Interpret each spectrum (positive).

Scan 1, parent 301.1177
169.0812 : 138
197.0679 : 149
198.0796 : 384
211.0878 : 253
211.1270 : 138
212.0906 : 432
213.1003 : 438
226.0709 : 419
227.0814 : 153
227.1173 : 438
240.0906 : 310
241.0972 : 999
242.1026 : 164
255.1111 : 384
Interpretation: Likely formula C16H16N2O4 ([M+H]+, ion C16H17N2O4+). Eluted at 3.9 min.
Assigned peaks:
  197.0679: C9H11NO4+•
  212.0906: C10H14NO4+ (C6H3N lost)
  227.0814: C13H11N2O2+ (C3H6O2 lost)
  227.1173: C14H15N2O+ (C2H2O3 lost)
  241.0972: C14H13N2O2+ (C2H4O2 lost)
  255.1111: C15H15N2O2+ (CH2O2 lost)

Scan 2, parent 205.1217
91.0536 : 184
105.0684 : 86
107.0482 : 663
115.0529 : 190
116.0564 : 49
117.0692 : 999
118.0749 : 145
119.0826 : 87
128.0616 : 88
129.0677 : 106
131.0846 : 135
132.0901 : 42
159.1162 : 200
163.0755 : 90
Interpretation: 2-Hydroxyibuprofen, CC(C(=O)O)c1ccc(CC(C)(C)O)cc1; C13H18O3, [M+H-H2O]+. No standard was run. Class: Phenylpropanoic acids. Eluted at 3.9 min.
Chance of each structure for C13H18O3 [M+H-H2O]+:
  2-Hydroxyibuprofen, CC(C(=O)O)c1ccc(CC(C)(C)O)cc1: 0.90
  none of these: 0.10
Assigned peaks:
  91.0536: C7H7+ benzyl/tropylium
  107.0482: C7H7O+ (C6H10O lost)
  115.0529: C9H7+ (C4H10O2 lost)
  117.0692: C9H9+ (C4H8O2 lost)
  131.0846: C10H11+ (C3H6O2 lost)
  159.1162: C12H15+ (CH2O2 lost)
  163.0755: C10H11O2+ (C3H6 lost)

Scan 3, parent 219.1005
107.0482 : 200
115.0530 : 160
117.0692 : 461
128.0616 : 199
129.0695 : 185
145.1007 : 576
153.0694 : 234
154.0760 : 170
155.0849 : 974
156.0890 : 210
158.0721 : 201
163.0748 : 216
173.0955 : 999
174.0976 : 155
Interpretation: Ion formula C13H15O3+; adduct and structure open. Eluted at 4.0 min.
Assigned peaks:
  107.0482: C7H7O+
  115.0530: C9H7+
  117.0692: C9H9+
  128.0616: C10H8+•
  129.0695: C10H9+ (C3H6O3 lost)
  145.1007: C11H13+ (C2H2O3 lost)
  153.0694: C12H9+ (CH6O3 lost)
  155.0849: C12H11+ (CH2O2 + H2O lost)
  158.0721: C11H10O+•
  163.0748: C10H11O2+ (C3H4O lost)
  173.0955: C12H13O+ (CH2O2 lost)

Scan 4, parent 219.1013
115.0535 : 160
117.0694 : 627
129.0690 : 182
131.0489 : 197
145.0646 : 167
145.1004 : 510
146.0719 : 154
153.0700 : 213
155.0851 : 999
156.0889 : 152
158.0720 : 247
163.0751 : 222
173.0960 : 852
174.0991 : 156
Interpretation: Ion formula C13H15O3+; adduct and structure open. Eluted at 4.0 min.
Assigned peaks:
  115.0535: C9H7+
  117.0694: C9H9+
  129.0690: C10H9+ (C3H6O3 lost)
  131.0489: C9H7O+ (C4H8O2 lost)
  145.0646: C10H9O+ (C3H6O2 lost)
  145.1004: C11H13+ (C2H2O3 lost)
  146.0719: C10H10O+•
  153.0700: C12H9+ (CH6O3 lost)
  155.0851: C12H11+ (CH2O2 + H2O lost)
  158.0720: C11H10O+•
  163.0751: C10H11O2+ (C3H4O lost)
  173.0960: C12H13O+ (CH2O2 lost)

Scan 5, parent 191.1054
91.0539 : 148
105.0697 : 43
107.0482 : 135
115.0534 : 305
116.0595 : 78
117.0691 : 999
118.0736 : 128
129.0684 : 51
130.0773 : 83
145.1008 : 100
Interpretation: Ion formula C12H15O2+; adduct and structure open. Eluted at 4.1 min.
Assigned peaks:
  91.0539: C7H7+
  105.0697: C8H9+ (C4H6O2 lost)
  107.0482: C7H7O+ (C5H8O lost)
  115.0534: C9H7+ (C3H8O2 lost)
  117.0691: C9H9+ (C3H6O2 lost)
  145.1008: C11H13+ (CH2O2 lost)

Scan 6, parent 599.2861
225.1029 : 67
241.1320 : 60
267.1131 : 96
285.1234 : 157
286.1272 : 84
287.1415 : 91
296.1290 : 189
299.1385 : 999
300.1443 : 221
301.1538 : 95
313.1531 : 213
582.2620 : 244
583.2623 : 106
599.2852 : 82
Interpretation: Likely formula C34H38N4O6 ([M+H]+, ion C34H39N4O6+). Class: Tetrapyrroles and derivatives. Eluted at 4.3 min.
Assigned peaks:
  241.1320: C15H17N2O+
  267.1131: C16H15N2O2+
  285.1234: C16H17N2O3+
  286.1272: C13H20NO6+
  287.1415: C21H19O+
  296.1290: C21H16N2+•
  299.1385: C17H19N2O3+
  301.1538: C17H21N2O3+
  313.1531: C18H21N2O3+
  599.2852: C34H39N4O6+ precursor

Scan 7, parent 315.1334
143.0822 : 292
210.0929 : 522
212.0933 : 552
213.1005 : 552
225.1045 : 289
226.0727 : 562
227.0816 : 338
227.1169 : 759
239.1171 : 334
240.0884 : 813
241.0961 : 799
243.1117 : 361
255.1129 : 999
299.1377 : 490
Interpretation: Likely formula C17H18N2O4 ([M+H]+, ion C17H19N2O4+). Eluted at 4.3 min.
Assigned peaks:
  212.0933: C13H12N2O+•
  213.1005: C13H13N2O+
  226.0727: C13H10N2O2+•
  227.0816: C13H11N2O2+ (C4H8O2 lost)
  227.1169: C14H15N2O+ (C3H4O3 lost)
  239.1171: C15H15N2O+ (C2H4O3 lost)
  240.0884: C14H12N2O2+•
  241.0961: C14H13N2O2+ (C3H6O2 lost)
  243.1117: C14H15N2O2+ (C3H4O2 lost)
  255.1129: C15H15N2O2+ (C2H4O2 lost)

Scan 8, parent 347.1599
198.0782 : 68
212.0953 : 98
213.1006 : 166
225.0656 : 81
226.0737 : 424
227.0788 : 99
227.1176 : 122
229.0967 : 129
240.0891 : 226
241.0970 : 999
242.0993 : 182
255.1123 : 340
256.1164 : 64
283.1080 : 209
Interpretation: Likely formula C18H22N2O5 ([M+H]+, ion C18H23N2O5+). Eluted at 4.4 min.
Assigned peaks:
  213.1006: C13H13N2O+
  226.0737: C13H10N2O2+•
  227.1176: C14H15N2O+
  229.0967: C13H13N2O2+
  240.0891: C14H12N2O2+•
  241.0970: C14H13N2O2+
  255.1123: C15H15N2O2+ (C3H8O3 lost)
  283.1080: C16H15N2O3+ (C2H8O2 lost)

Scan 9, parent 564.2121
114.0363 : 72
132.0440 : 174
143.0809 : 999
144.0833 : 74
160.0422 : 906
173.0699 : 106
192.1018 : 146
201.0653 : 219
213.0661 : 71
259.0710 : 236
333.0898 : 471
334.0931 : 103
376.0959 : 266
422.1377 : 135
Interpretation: Likely formula C25H33N5O8S ([M+H]+, ion C25H34N5O8S+). Class: Carboxylic acids and derivatives. Eluted at 4.5 min.
Chance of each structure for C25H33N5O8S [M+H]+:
  CCOC(=O)C(NC(=O)C(NC(=O)N1CCN(CC)C(=O)C1=O)c1ccccc1)C1NC(C(=O)O)C(C)(C)S1 (in silico): 0.22
  none of these: 0.78
Assigned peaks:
  114.0363: C5H8NS+
  132.0440: C8H6NO+
  143.0809: C6H11N2O2+
  160.0422: C6H10NO2S+
  173.0699: C10H9N2O+
  192.1018: C11H14NO2+
  333.0898: C16H17N2O4S+
  376.0959: C17H18N3O5S+
  422.1377: C19H24N3O6S+

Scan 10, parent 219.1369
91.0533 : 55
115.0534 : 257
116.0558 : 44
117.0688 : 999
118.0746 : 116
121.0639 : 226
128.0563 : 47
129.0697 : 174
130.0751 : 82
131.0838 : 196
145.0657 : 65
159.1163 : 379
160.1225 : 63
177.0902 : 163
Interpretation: Ion formula C14H19O2+; adduct and structure open. Possibly formed in the source. Eluted at 4.7 min.
Assigned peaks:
  91.0533: C7H7+
  115.0534: C9H7+
  117.0688: C9H9+
  121.0639: C8H9O+ (C6H10O lost)
  129.0697: C10H9+ (C4H10O2 lost)
  159.1163: C12H15+ (C2H4O2 lost)
  177.0902: C11H13O2+ (C3H6 lost)

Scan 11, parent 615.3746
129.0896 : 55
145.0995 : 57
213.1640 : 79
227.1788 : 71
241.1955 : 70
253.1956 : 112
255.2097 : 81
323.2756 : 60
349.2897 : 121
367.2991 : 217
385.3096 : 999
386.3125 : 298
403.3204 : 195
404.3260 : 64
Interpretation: Likely formula C32H54O11 ([M+H]+, ion C32H55O11+). Class: Steroids and steroid derivatives. Eluted at 4.7 min.
Assigned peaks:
  213.1640: C16H21+
  227.1788: C17H23+
  241.1955: C18H25+
  253.1956: C19H25+
  255.2097: C19H27+
  385.3096: C26H41O2+
  403.3204: C26H43O3+

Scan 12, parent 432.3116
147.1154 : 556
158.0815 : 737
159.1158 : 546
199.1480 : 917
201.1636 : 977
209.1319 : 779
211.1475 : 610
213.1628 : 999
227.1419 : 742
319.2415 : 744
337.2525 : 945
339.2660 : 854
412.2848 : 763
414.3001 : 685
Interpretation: Ion formula C26H42NO4+; adduct and structure open. Class: Steroids and steroid derivatives. Eluted at 4.8 min.
Assigned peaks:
  147.1154: C11H15+
  158.0815: C7H12NO3+
  159.1158: C12H15+
  199.1480: C15H19+
  201.1636: C15H21+
  209.1319: C16H17+
  211.1475: C16H19+
  213.1628: C16H21+
  227.1419: C16H19O+
  319.2415: C24H31+
  337.2525: C24H33O+ (C2H9NO3 lost)
  339.2660: C24H35O+ (C2H7NO3 lost)
  414.3001: C26H40NO3+ (H2O lost)

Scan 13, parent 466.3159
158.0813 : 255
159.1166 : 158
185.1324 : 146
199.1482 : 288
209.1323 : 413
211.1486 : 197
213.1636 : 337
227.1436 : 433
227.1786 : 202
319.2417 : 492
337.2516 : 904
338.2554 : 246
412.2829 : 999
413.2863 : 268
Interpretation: Putatively glycocholic acid (C26H43NO6, [M+H]+): CC(CCC(=O)NCC(=O)O)C1CCC2C3C(O)CC4CC(O)CCC4(C)C3CC(O)C12C. Belongs to Lipids and lipid-like molecules / Steroids and steroid derivatives. Eluted at 4.8 min.
Assigned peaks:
  158.0813: C7H12NO3+ from *C(C)CCC(=O)NCC(=O)O
  159.1166: C12H15+
  185.1324: C14H17+
  199.1482: C15H19+
  209.1323: C16H17+
  213.1636: C16H21+
  227.1786: C17H23+
  319.2417: C24H31+
  337.2516: C24H33O+
  412.2829: C26H38NO3+ (3 H2O lost)

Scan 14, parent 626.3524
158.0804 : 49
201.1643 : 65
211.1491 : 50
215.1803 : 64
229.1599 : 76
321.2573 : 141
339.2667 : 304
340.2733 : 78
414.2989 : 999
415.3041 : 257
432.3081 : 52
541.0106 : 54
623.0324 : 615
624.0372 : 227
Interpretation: Likely formula C32H51NO11 ([M+H]+, ion C32H52NO11+). Class: Steroids and steroid derivatives. Eluted at 4.9 min.
Chance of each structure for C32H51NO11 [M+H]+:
  Glycochenodeoxycholic acid 3-glucuronide, CC(CCC(=O)NCC(=O)O)C1CCC2C3C(O)CC4CC(OC5OC(C(=O)O)C(O)C(O)C5O)CCC4(C)C3CCC12C: 0.23
  CC(CCC(=O)NCC(=O)O)C1CCC2C3CCC4CC(OC5OC(C(=O)O)C(O)C(O)C5O)CCC4(C)C3CC(O)C12C (in silico): 0.08
  none of these: 0.69
Assigned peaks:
  158.0804: C7H12NO3+
  321.2573: C24H33+
  339.2667: C24H35O+
  414.2989: C26H40NO3+
  432.3081: C26H42NO4+

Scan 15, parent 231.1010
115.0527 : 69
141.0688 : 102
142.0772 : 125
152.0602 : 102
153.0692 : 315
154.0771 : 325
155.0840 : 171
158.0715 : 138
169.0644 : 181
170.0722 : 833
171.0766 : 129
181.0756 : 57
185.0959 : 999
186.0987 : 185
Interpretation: Likely formula C14H14O3 ([M+H]+, ion C14H15O3+). Class: Naphthalenes. Eluted at 4.9 min.
Assigned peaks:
  141.0688: C11H9+ (C3H6O3 lost)
  142.0772: C11H10+•
  153.0692: C12H9+ (C2H6O3 lost)
  154.0771: C12H10+•
  158.0715: C11H10O+•
  169.0644: C12H9O+ (C2H6O2 lost)
  170.0722: C12H10O+•
  185.0959: C13H13O+ (CH2O2 lost)

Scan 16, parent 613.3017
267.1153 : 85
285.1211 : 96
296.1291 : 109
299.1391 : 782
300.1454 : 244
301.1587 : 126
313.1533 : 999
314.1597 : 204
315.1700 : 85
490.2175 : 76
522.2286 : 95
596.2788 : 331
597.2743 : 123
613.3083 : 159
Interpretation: Likely formula C35H40N4O6 ([M+H]+, ion C35H41N4O6+). Class: Tetrapyrroles and derivatives. Eluted at 5.1 min.
Chance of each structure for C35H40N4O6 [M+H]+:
  C=CC1=C(C)C(=Cc2[nH]c(CC3N=C(C=C4NC(=O)C(C)=C4C=C)C(C)=C3CCC(=O)OC)c(CCC(=O)OC)c2C)NC1=O (in silico): 0.13
  none of these: 0.87
Assigned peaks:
  267.1153: C21H15+
  285.1211: C16H17N2O3+
  296.1291: C21H16N2+•
  299.1391: C17H19N2O3+
  301.1587: C22H21O+
  313.1533: C18H21N2O3+
  314.1597: C15H24NO6+
  315.1700: C18H23N2O3+
  522.2286: C33H32NO5+ (C2H9N3O lost)

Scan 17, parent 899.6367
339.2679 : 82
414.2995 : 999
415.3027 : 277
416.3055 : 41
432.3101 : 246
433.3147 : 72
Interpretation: Ion formula C52H87N2O10+; adduct and structure open. Class: Steroids and steroid derivatives. Eluted at 5.3 min.
Chance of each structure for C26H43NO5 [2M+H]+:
  Glycoursodeoxycholic acid, CC(CCC(=O)NCC(=O)O)C1CCC2C3C(O)CC4CC(O)CCC4(C)C3CCC12C: 0.30
  glycodeoxycholic acid, CC(CCC(=O)NCC(=O)O)C1CCC2C3CCC4CC(O)CCC4(C)C3CC(O)C12C: 0.06
  Glycohyodeoxycholic acid, CC(CCC(=O)NCC(=O)O)C1CCC2C3CC(O)C4CC(O)CCC4(C)C3CCC12C: 0.05
  none of these: 0.59
Assigned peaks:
  339.2679: C24H35O+
  414.2995: C26H40NO3+
  432.3101: C26H42NO4+

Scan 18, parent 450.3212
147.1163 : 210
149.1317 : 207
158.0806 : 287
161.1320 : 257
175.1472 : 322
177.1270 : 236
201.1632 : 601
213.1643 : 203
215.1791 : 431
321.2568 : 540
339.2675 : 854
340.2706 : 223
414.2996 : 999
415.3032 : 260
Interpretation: [M+H]+, C26H43NO5, CC(CCC(=O)NCC(=O)O)C1CCC2C3C(O)CC4CC(O)CCC4(C)C3CCC12C, Glycoursodeoxycholic acid [level 2] Could also be glycodeoxycholic acid (CC(CCC(=O)NCC(=O)O)C1CCC2C3CCC4CC(O)CCC4(C)C3CC(O)C12C). Compound class: Lipids and lipid-like molecules > Steroids and steroid derivatives. Eluted at 5.3 min.
Assigned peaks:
  147.1163: C11H15+
  149.1317: C11H17+
  158.0806: C7H12NO3+
  161.1320: C12H17+
  175.1472: C13H19+
  177.1270: C12H17O+
  201.1632: C15H21+
  215.1791: C16H23+
  321.2568: C24H33+
  339.2675: C24H35O+
  414.2996: C26H40NO3+ (2 H2O lost)

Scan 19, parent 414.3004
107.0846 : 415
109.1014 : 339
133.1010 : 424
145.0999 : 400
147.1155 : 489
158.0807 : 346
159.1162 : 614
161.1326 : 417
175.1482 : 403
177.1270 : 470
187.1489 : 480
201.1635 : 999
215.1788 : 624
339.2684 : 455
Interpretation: Ion formula C26H40NO3+; adduct and structure open. Class: Steroids and steroid derivatives. Possibly formed in the source. Eluted at 5.3 min.
Assigned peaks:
  107.0846: C8H11+
  109.1014: C8H13+
  133.1010: C10H13+
  145.0999: C11H13+
  147.1155: C11H15+
  158.0807: C7H12NO3+
  159.1162: C12H15+
  161.1326: C12H17+
  175.1482: C13H19+
  177.1270: C12H17O+
  201.1635: C15H21+
  215.1788: C16H23+
  339.2684: C24H35O+ (C2H5NO2 lost)

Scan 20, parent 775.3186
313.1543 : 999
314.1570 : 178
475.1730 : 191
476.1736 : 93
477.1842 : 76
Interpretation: Likely formula C40H46N4O12 ([M+H]+, ion C40H47N4O12+). Class: Tetrapyrroles and derivatives. Eluted at 5.5 min.
Assigned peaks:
  313.1543: C18H21N2O3+
  477.1842: C23H29N2O9+

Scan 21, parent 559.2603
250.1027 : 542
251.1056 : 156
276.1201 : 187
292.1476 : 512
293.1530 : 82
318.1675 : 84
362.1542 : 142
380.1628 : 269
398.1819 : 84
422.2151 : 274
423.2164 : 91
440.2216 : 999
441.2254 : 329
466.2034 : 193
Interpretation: Likely formula C33H35FN2O5 ([M+H]+, ion C33H36FN2O5+). Class: Pyrroles. Eluted at 5.8 min.
Assigned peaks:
  250.1027: C17H13FN+
  292.1476: C20H19FN+
  318.1675: C18H24NO4+
  422.2151: C29H27FN2+•

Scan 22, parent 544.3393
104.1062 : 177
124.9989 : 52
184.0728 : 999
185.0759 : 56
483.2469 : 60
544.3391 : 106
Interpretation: Lipid: LPC 20:4 (C28H50NO7P, [M+H]+). Eluted at 6.4 min.
Assigned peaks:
  104.1062: C5H14NO+
  124.9989: C2H6O4P+
  184.0728: C5H15NO4P+
  544.3391: C28H51NO7P+ precursor

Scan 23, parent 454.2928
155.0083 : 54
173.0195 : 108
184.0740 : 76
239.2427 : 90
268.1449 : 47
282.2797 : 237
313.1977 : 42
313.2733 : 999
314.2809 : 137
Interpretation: Ion formula C21H45NO7P+; adduct and structure open. Class: Glycerophospholipids. Eluted at 6.5 min.
Assigned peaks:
  173.0195: C3H10O6P+
  282.2797: C18H36NO+
  313.2733: C19H37O3+

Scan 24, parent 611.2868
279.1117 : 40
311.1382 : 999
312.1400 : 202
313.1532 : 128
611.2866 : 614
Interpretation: Ion formula C35H39N4O6+; adduct and structure open. Class: Tetrapyrroles and derivatives. Eluted at 6.5 min.
Assigned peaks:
  279.1117: C17H15N2O2+
  311.1382: C18H19N2O3+
  313.1532: C18H21N2O3+
  611.2866: C35H39N4O6+ precursor

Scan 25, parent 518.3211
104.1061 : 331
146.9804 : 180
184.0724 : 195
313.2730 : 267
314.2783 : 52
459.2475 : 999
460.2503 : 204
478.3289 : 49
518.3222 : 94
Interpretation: Level 3: C24H50NO7P | [M+Na]+ | LPC 16:0 or isomer. Belongs to lysophosphatidylcholine. Eluted at 6.6 min.
Assigned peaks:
  104.1061: C5H14NO+
  146.9804: C2H5NaO4P+
  313.2730: C19H37O3+
  459.2475: C21H41NaO7P+ (C3H9N lost)
  518.3222: C24H50NNaO7P+ precursor

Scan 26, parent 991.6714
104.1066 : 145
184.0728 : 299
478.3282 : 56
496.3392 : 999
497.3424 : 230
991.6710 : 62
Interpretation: Ion formula C48H101N2O14P2+; adduct and structure open. Class: Glycerophospholipids. Eluted at 6.6 min.
Assigned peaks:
  104.1066: C5H14NO+
  184.0728: C5H15NO4P+
  991.6710: C48H101N2O14P2+ precursor

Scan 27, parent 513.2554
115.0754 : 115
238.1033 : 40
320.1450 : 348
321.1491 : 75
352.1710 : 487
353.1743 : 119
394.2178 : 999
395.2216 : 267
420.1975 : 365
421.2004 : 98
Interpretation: Likely formula C32H33FN2O3 ([M+H]+, ion C32H34FN2O3+). Class: Pyrroles. Eluted at 7.2 min.
Chance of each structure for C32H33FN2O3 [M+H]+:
  COC(=O)CCCCn1c(-c2ccc(F)cc2)c(-c2ccccc2)c(C(=O)Nc2ccccc2)c1C(C)C (in silico): 0.22
  none of these: 0.78
Assigned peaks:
  115.0754: C6H11O2+
  320.1450: C21H19FNO+
  352.1710: C22H23FNO2+
  394.2178: C25H29FNO2+

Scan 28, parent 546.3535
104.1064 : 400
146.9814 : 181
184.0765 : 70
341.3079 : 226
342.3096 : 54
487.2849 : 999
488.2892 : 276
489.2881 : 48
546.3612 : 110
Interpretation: C26H54NO7P, seen as [M+Na]+: LPC 18:0. Branching and the place of the chain on the backbone are not determined. Compound class: lysophosphatidylcholine. Eluted at 7.2 min.
Assigned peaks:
  104.1064: C5H14NO+
  146.9814: C2H5NaO4P+
  341.3079: C24H39N+•

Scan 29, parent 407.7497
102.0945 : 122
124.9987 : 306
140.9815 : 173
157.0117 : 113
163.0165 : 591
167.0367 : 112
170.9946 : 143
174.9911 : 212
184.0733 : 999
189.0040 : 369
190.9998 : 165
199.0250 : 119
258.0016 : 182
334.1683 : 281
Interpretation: Unknown. Eluted at 8.0 min.

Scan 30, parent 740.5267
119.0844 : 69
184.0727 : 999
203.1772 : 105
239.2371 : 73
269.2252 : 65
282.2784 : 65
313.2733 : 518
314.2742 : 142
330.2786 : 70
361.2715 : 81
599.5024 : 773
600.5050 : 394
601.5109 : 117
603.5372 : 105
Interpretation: Ion formula C41H75NO8P+; adduct and structure open. Class: Glycerophospholipids. Eluted at 9.2 min.
Assigned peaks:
  119.0844: C9H11+
  184.0727: C5H15NO4P+
  239.2371: C16H31O+
  269.2252: C20H29+
  282.2784: C18H36NO+
  313.2733: C19H37O3+
  330.2786: C22H36NO+
  361.2715: C23H37O3+
  599.5024: C39H67O4+

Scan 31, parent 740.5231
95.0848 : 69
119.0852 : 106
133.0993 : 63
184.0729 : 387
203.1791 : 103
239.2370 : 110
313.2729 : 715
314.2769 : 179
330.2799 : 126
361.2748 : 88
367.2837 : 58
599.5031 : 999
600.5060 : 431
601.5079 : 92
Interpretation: Ion formula C41H75NO8P+; adduct and structure open. Class: Glycerophospholipids. Eluted at 9.3 min.
Assigned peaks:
  95.0848: C7H11+
  119.0852: C9H11+
  184.0729: C5H15NO4P+
  203.1791: C15H23+
  239.2370: C16H31O+
  313.2729: C19H37O3+
  367.2837: C22H39O4+
  599.5031: C39H67O4+

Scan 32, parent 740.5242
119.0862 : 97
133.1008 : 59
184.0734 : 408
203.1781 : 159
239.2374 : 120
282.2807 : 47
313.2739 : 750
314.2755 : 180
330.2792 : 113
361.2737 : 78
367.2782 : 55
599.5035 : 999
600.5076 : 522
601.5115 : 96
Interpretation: Ion formula C41H75NO8P+; adduct and structure open. Class: Glycerophospholipids. Eluted at 9.3 min.
Assigned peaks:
  133.1008: C10H13+
  184.0734: C5H15NO4P+
  203.1781: C15H23+
  239.2374: C16H31O+
  313.2739: C19H37O3+
  330.2792: C22H36NO+
  361.2737: C23H37O3+
  599.5035: C39H67O4+
  600.5076: C35H71NO4P+

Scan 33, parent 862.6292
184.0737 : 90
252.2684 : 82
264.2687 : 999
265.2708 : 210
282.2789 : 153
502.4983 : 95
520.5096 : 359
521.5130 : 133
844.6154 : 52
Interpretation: C46H87NO13, seen as [M+H]+: Hex2Cer 18:1;O2/16:0. Belongs to dihexosylceramide. Eluted at 9.3 min.
Assigned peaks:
  252.2684: C17H34N+
  264.2687: C18H34N+
  282.2789: C18H36NO+
  502.4983: C34H64NO+
  520.5096: C34H66NO2+
  844.6154: C46H86NO12+ (H2O lost)

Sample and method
Organism: Homo sapiens
MS platform: maXis
Material: plasma
Title: S aureus infection biomarkers
